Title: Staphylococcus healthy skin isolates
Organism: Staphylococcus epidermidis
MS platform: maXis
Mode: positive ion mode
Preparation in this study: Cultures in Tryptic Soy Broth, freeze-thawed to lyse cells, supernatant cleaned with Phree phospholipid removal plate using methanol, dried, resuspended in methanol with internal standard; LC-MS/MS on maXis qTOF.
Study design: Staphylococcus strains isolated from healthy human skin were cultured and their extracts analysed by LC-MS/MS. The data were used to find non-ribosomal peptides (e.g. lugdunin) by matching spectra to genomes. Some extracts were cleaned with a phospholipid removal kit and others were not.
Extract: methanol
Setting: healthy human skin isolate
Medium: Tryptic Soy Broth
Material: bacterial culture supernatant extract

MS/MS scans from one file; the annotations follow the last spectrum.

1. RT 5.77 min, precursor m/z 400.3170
strong (>30%): 159.076 [C6H11N2O3+] 383.287 [C21H39N2O4+ (loss of NH3)]
medium (5-30%): 113.070 [C5H9N2O+] 115.087 [C5H11N2O+] 384.295
weak (<5%): 95.087
2. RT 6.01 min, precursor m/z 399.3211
strong (>30%): 175.109 [C7H15N2O3+] 399.320 [C22H43N2O4+ (precursor)]
medium (5-30%): 112.075 [C6H10NO+] 381.310 [C22H41N2O3+ (loss of H2O)]
weak (<5%): 115.086 [C5H11N2O+] 129.097 176.107 [C11H14NO+] 382.270 382.305
3. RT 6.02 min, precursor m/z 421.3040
strong (>30%): 421.305 [C22H42N2NaO4+ (precursor)]
medium (5-30%): 152.059 195.112 197.089 [C7H14N2NaO3+] 237.195 246.073 379.295 383.289 419.020 419.234
4. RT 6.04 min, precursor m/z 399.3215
strong (>30%): 112.075 [C6H10NO+] 175.107 [C7H15N2O3+] 381.315 [C22H41N2O3+ (loss of H2O)] 399.321 [C22H43N2O4+ (precursor)]
medium (5-30%): 116.075 129.096 175.070 [C6H11N2O4+] 176.113 321.309 397.295
5. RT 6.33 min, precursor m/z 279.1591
strong (>30%): 149.025 [C8H5O3+ (loss of C8H18O)] 205.084 [C12H13O3+ (loss of C4H10O)]
medium (5-30%): 137.039 150.017 150.032 175.151
6. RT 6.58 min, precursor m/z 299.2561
strong (>30%): 299.258 [C18H35O3+ (precursor)]
medium (5-30%): 97.100 [C7H13+] 109.101 [C8H13+ (loss of C10H22O3)] 143.106 [C8H15O2+ (loss of C10H20O)] 253.252 [C17H33O+ (loss of CH2O2)] 263.239 [C18H31O+ (loss of 2 H2O)] 281.244 [C18H33O2+ (loss of H2O)]
weak (<5%): 123.115 [C9H15+ (loss of C9H20O3)] 179.184 257.252
7. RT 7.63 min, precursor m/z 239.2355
strong (>30%): 85.100 [C6H13+ (loss of C10H18O)] 95.086 [C7H11+ (loss of C9H20O)] 109.102 [C8H13+ (loss of C8H18O)]
medium (5-30%): 81.074 97.100 [C7H13+ (loss of C9H18O)] 111.114 113.130 123.119 [C9H15+ (loss of C7H16O)] 125.133 [C9H17+ (loss of C7H14O)] 239.235 [C16H31O+ (precursor)]
8. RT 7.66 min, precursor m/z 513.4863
strong (>30%): 239.235 [C16H31O+] 257.247 [C16H33O2+]
medium (5-30%): 95.086 [C7H11+] 97.102 [C7H13+] 109.101 [C8H13+] 221.230 240.241 258.254 275.257 [C16H35O3+]
weak (<5%): 151.147 [C11H19+]
9. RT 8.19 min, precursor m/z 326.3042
strong (>30%): 267.270 [C18H35O+ (loss of C2H5NO)] 285.277 [C18H37O2+ (loss of C2H3N)]
medium (5-30%): 95.061 97.101 [C7H13+] 103.078 109.104 191.148 199.202 286.277 [C17H36NO2+ (loss of C3H4)] 303.289
10. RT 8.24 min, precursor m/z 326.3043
strong (>30%): 267.268 [C18H35O+ (loss of C2H5NO)] 285.277 [C18H37O2+ (loss of C2H3N)]
medium (5-30%): 97.098 113.136 137.105 163.142 187.163 268.251 286.278 289.255
11. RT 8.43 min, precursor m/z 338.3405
strong (>30%): 338.341 [C22H44NO+ (precursor)]
medium (5-30%): 321.311 [C22H41O+ (loss of NH3)]
weak (<5%): 97.088 97.101 [C7H13+] 111.119 125.133 [C9H17+] 184.169 [C11H22NO+ (loss of C11H22)] 240.234 [C15H30NO+ (loss of C7H14)] 303.301 [C22H39+ (loss of H2O + NH3)] 322.322
12. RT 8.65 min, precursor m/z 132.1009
strong (>30%): 86.096 [C5H12N+ (loss of CH2O2)] 132.102 [C6H14NO2+ (precursor)]
medium (5-30%): 93.040
weak (<5%): 87.096

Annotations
1 (400.3170): Likely formula C21H41N3O4 ([M+H]+, ion C21H42N3O4+). Likely class: Carboxylic acids and derivatives.
Candidates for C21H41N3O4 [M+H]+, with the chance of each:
  Citrulline-C15:0, CCCCCCCCCCCCCCC(=O)NC(CCCNC(N)=O)C(=O)O (in silico) (0.09)
  none of these (0.91)
2 (399.3211): Likely formula C22H42N2O4 ([M+H]+, ion C22H43N2O4+). Likely class: Carboxylic acids and derivatives.
Candidates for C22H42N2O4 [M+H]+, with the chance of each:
  CCCCCCCCCCCCCCC(=O)NC(CCCNC(C)=O)C(=O)O (in silico) (0.15)
  CCCCCCCCCCCCCCC(=O)NCCCC(NC(C)=O)C(=O)O (in silico) (0.05)
  none of these (0.80)
3 (421.3040): Likely formula C22H42N2O4 ([M+Na]+, ion C22H42N2NaO4+). Likely class: Carboxylic acids and derivatives. This ion alone may not settle the call.
4 (399.3215): Likely formula C22H42N2O4 ([M+H]+, ion C22H43N2O4+). Likely class: Carboxylic acids and derivatives.
Candidates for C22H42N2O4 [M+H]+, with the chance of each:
  CCCCCCCCCCCCCCC(=O)NC(CCCNC(C)=O)C(=O)O (in silico) (0.15)
  CCCCCCCCCCCCCCC(=O)NCCCC(NC(C)=O)C(=O)O (in silico) (0.05)
  none of these (0.80)
5 (279.1591): Likely formula C16H22O4 ([M+H]+, ion C16H23O4+). Likely class: Benzene and substituted derivatives.
Candidates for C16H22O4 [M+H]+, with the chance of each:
  Dibutyl phthalate, CCCCOC(=O)c1ccccc1C(=O)OCCCC (0.28)
  Diisobutyl phthalate, CC(C)COC(=O)c1ccccc1C(=O)OCC(C)C (0.12)
  Dibutyl terephthalate, CCCCOC(=O)c1ccc(C(=O)OCCCC)cc1 (0.04)
  none of these (0.56)
6 (299.2561): The ion is C18H35O3+.
7 (239.2355): The ion is C16H31O+. Likely class: Fatty Acyls. May be an in-source fragment.
8 (513.4863): The ion is C32H65O4+.
9 (326.3042): The ion is C20H40NO2+.
10 (326.3043): The ion is C20H40NO2+.
11 (338.3405): Lipid FA 22:1 amide (C22H43NO, [M+H]+); chains and positions are not fixed.
12 (132.1009): Likely formula C6H13NO2 ([M+H]+, ion C6H14NO2+). Likely class: Carboxylic acids and derivatives.
Candidates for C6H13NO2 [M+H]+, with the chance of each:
  Isoleucine, CCC(C)C(N)C(=O)O (0.30)
  Leucine, CC(C)CC(N)C(=O)O (0.05)
  none of these (0.65)
